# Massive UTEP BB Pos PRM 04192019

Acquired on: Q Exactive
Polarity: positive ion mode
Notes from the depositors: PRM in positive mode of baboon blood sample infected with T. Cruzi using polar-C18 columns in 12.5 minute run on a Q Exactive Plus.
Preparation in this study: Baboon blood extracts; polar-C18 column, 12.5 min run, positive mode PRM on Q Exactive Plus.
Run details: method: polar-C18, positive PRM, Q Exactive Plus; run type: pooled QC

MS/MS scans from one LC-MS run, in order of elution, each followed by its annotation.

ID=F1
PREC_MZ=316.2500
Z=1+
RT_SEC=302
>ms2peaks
60.0814 ... 67 "C3H10N+"
67.0548 ... 41 "C5H7+"
69.0703 ... 38
84.9597 ... 35
85.0287 ... 999 "C4H5O2+"
86.0968 ... 73 "C5H12N+"
98.9759 ... 31
128.0938 ... 35
137.0452 ... 36
316.2475 ... 421 "C17H34NO4+ (precursor)"
Composition C17H34NO4+; not identified further. Class: Fatty Acyls. (p = 1.00)

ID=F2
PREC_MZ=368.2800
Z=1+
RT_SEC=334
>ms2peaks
55.0550 ... 39
60.0815 ... 132 "C3H10N+"
67.0549 ... 43 "C5H7+"
69.0703 ... 35
69.9015 ... 41
81.0704 ... 78 "C6H9+"
85.0288 ... 999 "C4H5O2+"
95.0858 ... 48 "C7H11+"
189.1633 ... 40
368.2798 ... 600 "C21H38NO4+ (precursor)"
Composition C21H38NO4+; not identified further. Class: Fatty Acyls. (p = 1.00)

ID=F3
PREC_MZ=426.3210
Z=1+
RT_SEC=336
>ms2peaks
81.0704 ... 63 "C6H9+"
93.0702 ... 78 "C7H9+"
95.0857 ... 68 "C7H11+"
105.0701 ... 97 "C8H9+"
107.0859 ... 91 "C8H11+"
119.0858 ... 100 "C9H11+"
121.1012 ... 31 "C9H13+"
131.0856 ... 34 "C10H11+"
133.1013 ... 35 "C10H13+"
145.1014 ... 108 "C11H13+"
147.1166 ... 61 "C11H15+"
159.1162 ... 57 "C12H15+"
171.1166 ... 36 "C13H15+"
184.0726 ... 71
199.1481 ... 59 "C15H19+"
213.1636 ... 82 "C16H21+"
337.2529 ... 69 "C24H33O+ (loss of H11NO4)"
355.2625 ... 999 "C24H35O2+ (loss of H9NO3)"
373.2730 ... 474 "C24H37O3+ (loss of 2 H2O + NH3)"
Neutral formula C24H40O5 ([M+NH4]+); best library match cholic acid, SMILES CC(CCC(=O)O)C1CCC2C3C(O)CC4CC(O)CCC4(C)C3CC(O)C12C. Compound class: Steroids and steroid derivatives.

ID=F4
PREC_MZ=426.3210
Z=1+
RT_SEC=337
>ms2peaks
52.9142 ... 35
55.0548 ... 44 "C4H7+"
86.0967 ... 74
93.0699 ... 66 "C7H9+"
95.0857 ... 41 "C7H11+"
105.0699 ... 77 "C8H9+"
107.0858 ... 48 "C8H11+"
109.1013 ... 56 "C8H13+"
119.0856 ... 77 "C9H11+"
136.0232 ... 36
145.1002 ... 46 "C11H13+"
147.1167 ... 46 "C11H15+"
159.1169 ... 70 "C12H15+"
184.0730 ... 204
199.1477 ... 73 "C15H19+"
213.1644 ... 75 "C16H21+"
239.1784 ... 43
319.2464 ... 41 "C17H35O5+ (loss of C7H9N)"
337.2526 ... 44 "C24H33O+ (loss of H11NO4)"
355.2623 ... 999 "C24H35O2+ (loss of H9NO3)"
373.2719 ... 390 "C24H37O3+ (loss of 2 H2O + NH3)"
422.7477 ... 40
Composition C24H44NO5+; not identified further. Class: Steroids and steroid derivatives. (p = 1.00)

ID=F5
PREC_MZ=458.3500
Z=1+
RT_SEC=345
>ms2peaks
59.0498 ... 45 "C3H7O+"
60.0815 ... 195 "C3H10N+"
81.0701 ... 44 "C6H9+"
83.0858 ... 33
85.0287 ... 999 "C4H5O2+"
86.0967 ... 109 "C5H12N+"
95.0858 ... 91 "C7H11+"
109.1010 ... 30
124.9999 ... 92
184.0729 ... 243
315.2518 ... 31
458.3464 ... 742 "C25H48NO6+ (precursor)"
Lipid: CAR 18:1;O2 (C25H47NO6, [M+H]+).

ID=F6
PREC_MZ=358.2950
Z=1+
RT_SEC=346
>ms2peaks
57.0705 ... 38
60.0814 ... 87 "C3H10N+"
85.0288 ... 999 "C4H5O2+"
299.2210 ... 66 "C17H31O4+ (loss of C3H9N)"
342.1962 ... 66
358.2949 ... 543 "C20H40NO4+ (precursor)"
Level 3: CAR 13:0 | C20H39NO4 | [M+H]+.

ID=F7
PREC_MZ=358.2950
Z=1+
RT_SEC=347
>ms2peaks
57.0705 ... 56 "C4H9+"
60.0814 ... 84 "C3H10N+"
81.0703 ... 34
85.0288 ... 999 "C4H5O2+"
299.2214 ... 57 "C17H31O4+ (loss of C3H9N)"
342.1968 ... 193
343.2022 ... 31
358.2943 ... 539 "C20H40NO4+ (precursor)"
Fragments are those of a acylcarnitine. Mass fits CAR 13:0, C20H39NO4, as [M+H]+.

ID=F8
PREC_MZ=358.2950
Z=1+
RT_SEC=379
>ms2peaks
55.0549 ... 238 "C4H7+"
67.0548 ... 471 "C5H7+"
69.0705 ... 397 "C5H9+"
71.0497 ... 221 "C4H7O+"
79.0547 ... 502 "C6H7+"
81.0339 ... 237
81.0703 ... 999 "C6H9+"
91.0545 ... 268 "C7H7+"
93.0702 ... 556 "C7H9+"
95.0496 ... 206 "C6H7O+"
95.0859 ... 476 "C7H11+"
97.0649 ... 204 "C6H9O+"
99.0807 ... 259 "C6H11O+"
105.0702 ... 270 "C8H9+"
107.0857 ... 497 "C8H11+"
109.0649 ... 304 "C7H9O+"
109.1013 ... 246 "C8H13+"
119.0855 ... 261 "C9H11+"
121.1011 ... 523 "C9H13+"
123.0805 ... 245 "C8H11O+"
133.1009 ... 213 "C10H13+"
135.1168 ... 223 "C10H15+"
Level 3: related to the [M+NH4]+ ion of 14-hydroxy-14-(hydroxymethyl)-5,9-dimethyltetracyclo[11.2.1.0,.0,]hexadecane-5-carboxylic acid, CC1(C(=O)O)CCCC2(C)C3CCC4CC3(CCC12)CC4(O)CO, with +H4 (+4.0313 Da). Formula C20H36O4, [M+NH4]+. Treat the relationship as a lead only.

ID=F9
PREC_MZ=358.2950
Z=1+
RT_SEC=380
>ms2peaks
55.0550 ... 301 "C4H7+"
67.0548 ... 563 "C5H7+"
69.0704 ... 450 "C5H9+"
79.0547 ... 585 "C6H7+"
81.0340 ... 286 "C5H5O+"
81.0703 ... 999 "C6H9+"
83.0495 ... 231 "C5H7O+"
83.0860 ... 307 "C6H11+"
91.0545 ... 322 "C7H7+"
93.0700 ... 584 "C7H9+"
95.0859 ... 425 "C7H11+"
97.0650 ... 239 "C6H9O+"
105.0699 ... 287 "C8H9+"
107.0854 ... 523 "C8H11+"
109.0648 ... 366 "C7H9O+"
109.1015 ... 292 "C8H13+"
119.0856 ... 310 "C9H11+"
121.1009 ... 480 "C9H13+"
123.0805 ... 292 "C8H11O+"
135.1167 ... 266 "C10H15+"
184.0732 ... 354
340.2819 ... 294
The ion is best explained as C20H40NO4+.

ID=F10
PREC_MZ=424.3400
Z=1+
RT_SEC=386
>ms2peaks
55.0549 ... 78 "C4H7+"
60.0815 ... 125 "C3H10N+"
69.0704 ... 75 "C5H9+"
81.0703 ... 65 "C6H9+"
85.0288 ... 999 "C4H5O2+"
86.0968 ... 164 "C5H12N+"
95.0859 ... 33
124.9999 ... 63
144.1017 ... 54 "C7H14NO2+"
184.0730 ... 294
424.3414 ... 616 "C25H46NO4+ (precursor)"
Composition C25H46NO4+; not identified further. Class: Fatty Acyls. (p = 0.99)

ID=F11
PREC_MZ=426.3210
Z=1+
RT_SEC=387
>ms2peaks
55.0550 ... 186 "C4H7+"
57.0706 ... 234 "C4H9+"
59.0499 ... 189 "C3H7O+"
60.0816 ... 178 "C3H10N+"
67.0549 ... 59 "C5H7+"
69.0706 ... 85 "C5H9+"
85.0288 ... 427 "C4H5O2+"
86.0321 ... 188
86.0968 ... 436 "C5H12N+"
87.0330 ... 48
89.0600 ... 701
95.0856 ... 45 "C7H11+"
101.0966 ... 49 "C6H13O+"
104.1072 ... 170 "C5H14NO+"
124.9997 ... 261
131.1065 ... 53 "C7H15O2+"
133.0860 ... 152
145.1223 ... 178 "C8H17O2+"
180.9568 ... 41
184.0733 ... 999
268.9587 ... 41
337.0120 ... 42
CAR 17:2;O, C24H43NO5, [M+H]+; acylcarnitine by its class-specific fragments.

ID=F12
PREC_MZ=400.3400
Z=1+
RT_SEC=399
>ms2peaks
57.0705 ... 49 "C4H9+"
60.0814 ... 117 "C3H10N+"
81.0699 ... 32
85.0288 ... 999 "C4H5O2+"
86.0969 ... 65 "C5H12N+"
95.0857 ... 32
124.9998 ... 42
184.0729 ... 146
341.2672 ... 42 "C20H37O4+ (loss of C3H9N)"
400.3412 ... 531 "C23H46NO4+ (precursor)"
Composition C23H46NO4+; not identified further. Class: Fatty Acyls. (p = 1.00)

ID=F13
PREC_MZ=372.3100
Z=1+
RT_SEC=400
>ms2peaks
57.0706 ... 133 "C4H9+"
67.0547 ... 45 "C5H7+"
71.0861 ... 75 "C5H11+"
81.0702 ... 45 "C6H9+"
83.0858 ... 37
85.1015 ... 36
86.0967 ... 52 "C5H12N+"
95.0858 ... 56 "C7H11+"
184.0730 ... 77
283.2626 ... 999 "C18H35O2+ (loss of C3H7NO2)"
Composition C21H42NO4+; not identified further. (p = 0.98)

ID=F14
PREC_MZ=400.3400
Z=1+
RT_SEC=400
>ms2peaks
57.0343 ... 32
57.0704 ... 77 "C4H9+"
60.0814 ... 103 "C3H10N+"
67.0548 ... 31
71.0859 ... 30
85.0288 ... 999 "C4H5O2+"
86.0969 ... 194 "C5H12N+"
124.9998 ... 87
137.0459 ... 31
184.0730 ... 390
283.2628 ... 207 "C18H35O2+ (loss of C5H11NO2)"
341.2696 ... 59 "C20H37O4+ (loss of C3H9N)"
400.3413 ... 693 "C23H46NO4+ (precursor)"
[M+H]+ of CAR 16:0, C23H45NO4 (rule-based lipid annotation).

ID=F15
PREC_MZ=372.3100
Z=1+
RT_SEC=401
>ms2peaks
57.0706 ... 130 "C4H9+"
69.0704 ... 37
71.0860 ... 83 "C5H11+"
81.0703 ... 39
83.0859 ... 33
85.1017 ... 36
95.0857 ... 49 "C7H11+"
184.0732 ... 65
283.2626 ... 999 "C18H35O2+ (loss of C3H7NO2)"
Composition C21H42NO4+; not identified further. (p = 0.98)

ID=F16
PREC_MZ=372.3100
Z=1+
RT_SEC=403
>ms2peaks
55.0549 ... 31
57.0706 ... 158 "C4H9+"
67.0548 ... 43 "C5H7+"
69.0704 ... 44 "C5H9+"
71.0860 ... 92 "C5H11+"
73.0289 ... 34
81.0702 ... 36
83.0860 ... 32
85.1015 ... 37
86.0970 ... 50 "C5H12N+"
95.0858 ... 60 "C7H11+"
184.0732 ... 111
283.2626 ... 999 "C18H35O2+ (loss of C3H7NO2)"
Composition C21H42NO4+; not identified further. (p = 0.98)

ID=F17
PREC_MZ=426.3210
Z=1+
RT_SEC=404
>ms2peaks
60.0814 ... 120 "C3H10N+"
85.0288 ... 999 "C4H5O2+"
86.0968 ... 76 "C5H12N+"
124.9995 ... 43
184.0730 ... 158
CAR 17:2;O, C24H43NO5, [M+H]+; acylcarnitine by its class-specific fragments. The places of the oxygens and of any double bond are not determined.

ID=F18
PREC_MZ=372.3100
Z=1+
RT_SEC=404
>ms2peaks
57.0705 ... 124 "C4H9+"
71.0860 ... 88 "C5H11+"
81.0703 ... 40
86.0967 ... 59 "C5H12N+"
95.0856 ... 63 "C7H11+"
184.0732 ... 112
283.2626 ... 999 "C18H35O2+ (loss of C3H7NO2)"
Composition C21H42NO4+; not identified further. (p = 0.98)

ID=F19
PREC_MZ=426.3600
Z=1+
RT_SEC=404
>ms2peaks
60.0814 ... 130 "C3H10N+"
85.0288 ... 999 "C4H5O2+"
86.0967 ... 41 "C5H12N+"
184.0731 ... 102
426.3571 ... 617 "C25H48NO4+ (precursor)"
Composition C25H48NO4+; not identified further. Class: Fatty Acyls. (p = 1.00)

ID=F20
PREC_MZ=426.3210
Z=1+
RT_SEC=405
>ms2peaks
57.0342 ... 31
60.0814 ... 128 "C3H10N+"
85.0288 ... 999 "C4H5O2+"
86.0968 ... 49 "C5H12N+"
144.1018 ... 30
184.0731 ... 111
Lipid: CAR 17:2;O (C24H43NO5, [M+H]+).

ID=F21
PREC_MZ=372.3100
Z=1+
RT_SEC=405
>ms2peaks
57.0706 ... 175 "C4H9+"
67.0549 ... 106 "C5H7+"
71.0861 ... 76 "C5H11+"
81.0701 ... 120 "C6H9+"
83.0861 ... 38
85.1019 ... 35
86.0969 ... 100 "C5H12N+"
95.0859 ... 80 "C7H11+"
184.0733 ... 174
283.2628 ... 999 "C18H35O2+ (loss of C3H7NO2)"
287.2020 ... 32
305.2110 ... 74
356.2130 ... 37
Composition C21H42NO4+; not identified further. (p = 0.98)

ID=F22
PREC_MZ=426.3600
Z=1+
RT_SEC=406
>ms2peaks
60.0815 ... 136 "C3H10N+"
69.0705 ... 40 "C5H9+"
85.0288 ... 999 "C4H5O2+"
86.0968 ... 87 "C5H12N+"
124.9996 ... 49
184.0730 ... 181
426.3572 ... 606 "C25H48NO4+ (precursor)"
Composition C25H48NO4+; not identified further. Class: Fatty Acyls. (p = 1.00)

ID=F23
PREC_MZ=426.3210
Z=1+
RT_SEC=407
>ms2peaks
57.0706 ... 45 "C4H9+"
60.0814 ... 185 "C3H10N+"
67.0547 ... 61 "C5H7+"
85.0287 ... 999 "C4H5O2+"
86.0968 ... 365 "C5H12N+"
95.0858 ... 51 "C7H11+"
104.1069 ... 72 "C5H14NO+"
124.9995 ... 189
130.0649 ... 62 "C9H8N+"
158.0595 ... 58 "C10H8NO+"
184.0730 ... 879
385.2782 ... 45
Fragments are those of a acylcarnitine. Mass fits CAR 17:2;O, C24H43NO5, as [M+H]+.

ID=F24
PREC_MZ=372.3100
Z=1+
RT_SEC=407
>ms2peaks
55.0549 ... 49 "C4H7+"
57.0704 ... 180 "C4H9+"
67.0548 ... 96 "C5H7+"
69.0705 ... 38
71.0860 ... 110 "C5H11+"
79.0547 ... 35
81.0702 ... 142 "C6H9+"
83.0857 ... 51 "C6H11+"
85.1013 ... 37
86.0968 ... 91 "C5H12N+"
91.0548 ... 38
93.0702 ... 47 "C7H9+"
95.0857 ... 94 "C7H11+"
107.0853 ... 43 "C8H11+"
135.1172 ... 37
184.0732 ... 173
283.2623 ... 999 "C18H35O2+ (loss of C3H7NO2)"
287.1982 ... 78
305.2103 ... 91
319.2250 ... 42
337.2355 ... 51
356.2126 ... 50
Composition C21H42NO4+; not identified further. (p = 0.98)

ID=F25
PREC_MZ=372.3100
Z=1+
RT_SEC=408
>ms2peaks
55.0550 ... 56 "C4H7+"
57.0706 ... 185 "C4H9+"
67.0548 ... 132 "C5H7+"
69.0704 ... 80 "C5H9+"
79.0547 ... 66 "C6H7+"
81.0703 ... 162 "C6H9+"
86.0965 ... 129 "C5H12N+"
93.0698 ... 47 "C7H9+"
95.0855 ... 68 "C7H11+"
105.0697 ... 45 "C8H9+"
107.0858 ... 59 "C8H11+"
109.1011 ... 53 "C8H13+"
121.1007 ... 45 "C9H13+"
125.0002 ... 49
135.1167 ... 62 "C10H15+"
184.0732 ... 243
230.9600 ... 38
283.2624 ... 999 "C18H35O2+ (loss of C3H7NO2)"
283.2910 ... 59
287.1999 ... 139
305.2102 ... 152
337.2367 ... 62
Composition C21H42NO4+; not identified further. (p = 0.98)
